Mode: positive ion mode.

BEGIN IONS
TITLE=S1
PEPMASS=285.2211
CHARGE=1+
57.071 6 C4H9+
63.000 12
83.086 6 C6H11+
98.985 7
109.101 7 C8H13+
116.966 8
125.000 6
129.070 23 C10H9+
145.101 11 C11H13+
157.101 6 C12H13+
160.977 9
169.101 8 C13H13+
171.117 6 C13H15+
173.096 5 C12H13O+
183.117 12 C14H15+
197.132 8 C15H17+
201.127 13 C14H17O+
222.968 8
241.195 7 C18H25+
267.211 25 C20H27+
268.978 6
285.221 100 C20H29O+ precursor
END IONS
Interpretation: The ion is C20H29O+. (p = 0.99). Eluted at 774 s.

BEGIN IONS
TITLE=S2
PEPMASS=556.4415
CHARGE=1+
57.071 18 C4H9+
71.086 20 C5H11+
73.065 5 C4H9O+
80.948 6
83.086 2
85.102 18 C6H13+
86.097 2
87.045 4 C4H7O2+
89.060 100 C4H9O2+
96.922 1
97.102 2
99.117 4
104.107 3
113.133 2
117.091 5 C6H13O2+
133.086 39 C6H13O3+
138.906 1
177.112 7 C8H17O4+
184.073 20 C9H12O4+•
196.865 3
254.824 2
256.821 1
END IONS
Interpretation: C28H62NO9+; most likely C28H58O9 as [M+NH4]+. No structure assigned. Likely class: Organooxygen compounds. (p = 0.98). Eluted at 781 s.
Chance of each structure for C28H58O9 [M+NH4]+: Octaethylene glycol monododecyl ether, CCCCCCCCCCCCOCCOCCOCCOCCOCCOCCOCCOCCO 0.57; other 0.43

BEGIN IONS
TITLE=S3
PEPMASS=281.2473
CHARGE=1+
55.055 14 C4H7+
57.071 21 C4H9+
67.055 26 C5H7+
69.071 42 C5H9+
71.050 10 C4H7O+
71.086 15 C5H11+
81.070 72 C6H9+
83.086 63 C6H11+
95.086 100 C7H11+
97.102 49 C7H13+
107.086 9 C8H11+
109.101 65 C8H13+
111.117 14 C8H15+
121.101 11 C9H13+
123.117 34 C9H15+
133.101 9 C10H13+
135.117 11 C10H15+
137.133 10 C10H17+
149.132 13 C11H17+
163.148 10 C12H19+
164.920 17
245.226 10 C18H29+
END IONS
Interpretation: The ion is C18H33O2+. (p = 1.00). Eluted at 784 s.

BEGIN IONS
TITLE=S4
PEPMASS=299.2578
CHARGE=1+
57.071 46 C4H9+
67.055 21 C5H7+
69.070 48 C5H9+
71.086 64 C5H11+
80.948 20
81.070 84 C6H9+
83.086 77 C6H11+
95.086 100 C7H11+
97.102 68 C7H13+
107.086 17 C8H11+
109.102 81 C8H13+
111.044 20 C6H7O2+
111.117 24 C8H15+
113.096 14 C7H13O+
123.117 63 C9H15+
133.102 15 C10H13+
137.133 25 C10H17+
245.227 17 C18H29+
268.263 14
281.050 18
283.048 57
285.027 47
END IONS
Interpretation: The ion is C18H35O3+. (p = 1.00). Eluted at 784 s.

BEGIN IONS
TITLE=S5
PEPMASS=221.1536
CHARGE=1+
57.071 100 C4H9+
81.070 15 C6H9+
83.086 6 C6H11+
95.086 20 C7H11+
107.086 12 C8H11+
109.101 21 C8H13+
119.086 7 C9H11+
121.101 11 C9H13+
123.081 11 C8H11O+
133.101 11 C10H13+
137.096 18 C9H13O+
147.117 6 C11H15+
161.096 20 C11H13O+
161.133 15 C12H17+
165.055 10
165.091 30 C10H13O2+
175.112 6 C12H15O+
175.148 14 C13H19+
203.107 6
203.143 13 C14H19O+
203.180 20
221.154 68 C14H21O2+ precursor
END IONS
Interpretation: The ion is C14H21O2+. (p = 1.00). Eluted at 788 s.

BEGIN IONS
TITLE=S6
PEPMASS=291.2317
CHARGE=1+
57.071 56 C4H9+
67.055 36 C5H7+
69.071 48 C5H9+
81.070 50 C6H9+
93.070 62 C7H9+
95.086 46 C7H11+
105.070 69 C8H9+
107.086 53 C8H11+
109.102 34 C8H13+
119.086 87 C9H11+
121.101 71 C9H13+
133.101 94 C10H13+
135.117 38 C10H15+
147.080 44 C10H11O+
147.117 56 C11H15+
161.096 95 C11H13O+
175.112 81 C12H15O+
179.107 49 C11H15O2+
193.122 55 C12H17O2+
231.210 37 C17H27+
273.221 32
291.231 100 C19H31O2+ precursor
END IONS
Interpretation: The ion is C19H31O2+. (p = 1.00). Eluted at 791 s.

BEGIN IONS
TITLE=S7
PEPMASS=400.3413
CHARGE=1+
57.071 1
60.082 13 C3H10N+
71.086 2
85.029 100 C4H5O2+
85.102 2
95.086 2
96.922 3
98.919 1
111.044 1
144.102 4
239.237 5 C16H31O+
341.269 8 C20H37O4+
400.342 34 C23H46NO4+ precursor
END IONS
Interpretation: The ion is C23H46NO4+. Likely class: Fatty Acyls. (p = 1.00). Eluted at 791 s.

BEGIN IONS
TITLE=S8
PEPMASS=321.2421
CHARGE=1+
67.055 20 C5H7+
69.071 19 C5H9+
79.055 19 C6H7+
81.034 38 C5H5O+
81.070 26 C6H9+
83.050 12 C5H7O+
83.086 33 C6H11+
85.102 12 C6H13+
91.055 13 C7H7+
93.070 19 C7H9+
95.050 31 C6H7O+
95.086 23 C7H11+
98.985 35
105.070 12 C8H9+
107.086 26 C8H11+
119.086 26 C9H11+
133.101 14 C10H13+
137.096 13 C9H13O+
147.117 16 C11H15+
165.127 100 C11H17O+
191.143 35 C13H19O+
303.232 24 C20H31O2+
END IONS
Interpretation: The ion is C20H33O3+. (p = 1.00). Eluted at 800 s.

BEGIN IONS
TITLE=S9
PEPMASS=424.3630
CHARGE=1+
57.071 22 C4H9+
69.071 1
71.086 22 C5H11+
73.065 6 C4H9O+
80.948 5
83.086 1
85.102 19 C6H13+
89.060 100
96.893 1
97.102 3
99.117 5 C7H15+
107.071 3
111.117 1
117.091 2
133.086 47
151.097 3
169.195 2
177.112 6
195.123 3
239.149 4 C10H23O6+
END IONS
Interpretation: Laureth-5, CCCCCCCCCCCCOCCOCCOCCOCCOCCO or a close isomer (C22H46O6, [M+NH4]+). Likely class: Organooxygen compounds. (p = 0.94). Eluted at 803 s.
Chance of each structure for C22H46O6 [M+NH4]+: Laureth-5, CCCCCCCCCCCCOCCOCCOCCOCCOCCO 0.43; CCCCCC(C)CCCCCOCCOCCOCCOCCOCCO 0.07; CCCCCCCCC(C)CCOCCOCCOCCOCCOCCO 0.06; CCCCCCC(C)CCCCOCCOCCOCCOCCOCCO 0.03; other 0.41

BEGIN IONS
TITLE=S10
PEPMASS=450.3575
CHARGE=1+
55.055 3
60.082 28 C3H10N+
67.055 11 C5H7+
69.071 6 C5H9+
80.948 3
81.070 21 C6H9+
83.086 5 C6H11+
85.029 100 C4H5O2+
95.086 23 C7H11+
96.922 3
97.102 4
98.919 2
107.086 3
109.101 11 C8H13+
121.101 5 C9H13+
123.117 5 C9H15+
133.101 2
135.117 4 C10H15+
144.102 9 C7H14NO2+
149.133 3
173.133 2
450.358 48 C27H48NO4+ precursor
END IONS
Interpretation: [M+H]+ of CAR 20:3, C27H47NO4 (rule-based lipid annotation). Eluted at 804 s.

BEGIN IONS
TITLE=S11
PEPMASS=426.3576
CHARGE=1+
60.082 15 C3H10N+
69.071 1
80.949 3
81.070 2
83.086 2
85.029 100 C4H5O2+
144.102 4
255.159 1
265.253 2
367.284 3
426.357 28 C25H48NO4+ precursor
END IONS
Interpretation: The ion is C25H48NO4+. Likely class: Fatty Acyls. (p = 1.00). Eluted at 810 s.

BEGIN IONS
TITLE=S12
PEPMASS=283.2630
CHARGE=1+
57.071 79 C4H9+
69.071 75 C5H9+
71.086 50 C5H11+
81.070 67 C6H9+
83.086 60 C6H11+
85.065 32 C5H9O+
85.102 36 C6H13+
89.060 38
95.086 100 C7H11+
97.102 52 C7H13+
107.086 49 C8H11+
109.102 73 C8H13+
111.117 36 C8H15+
121.101 44 C9H13+
123.117 37 C9H15+
135.117 55 C10H15+
149.096 43
149.132 43 C11H17+
163.148 31
164.921 63
247.242 34 C18H31+
283.263 77 C18H35O2+ precursor
END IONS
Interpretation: C18H35O2+; most likely C18H34O2 as [M+H]+. No structure assigned. (p = 0.79). Eluted at 813 s.

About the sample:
Species named by the depositors: Bathymodiolus antarcticus|1684310
Acquired on: Q Exactive
Preparation in this study: Gill filament tissue extracts analysed by UPLC-MS/MS on a Q Exactive.
Material: gill filament
Dataset: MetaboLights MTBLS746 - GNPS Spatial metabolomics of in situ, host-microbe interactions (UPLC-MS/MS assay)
Tags: GNPS Metabolomics MetaboLights
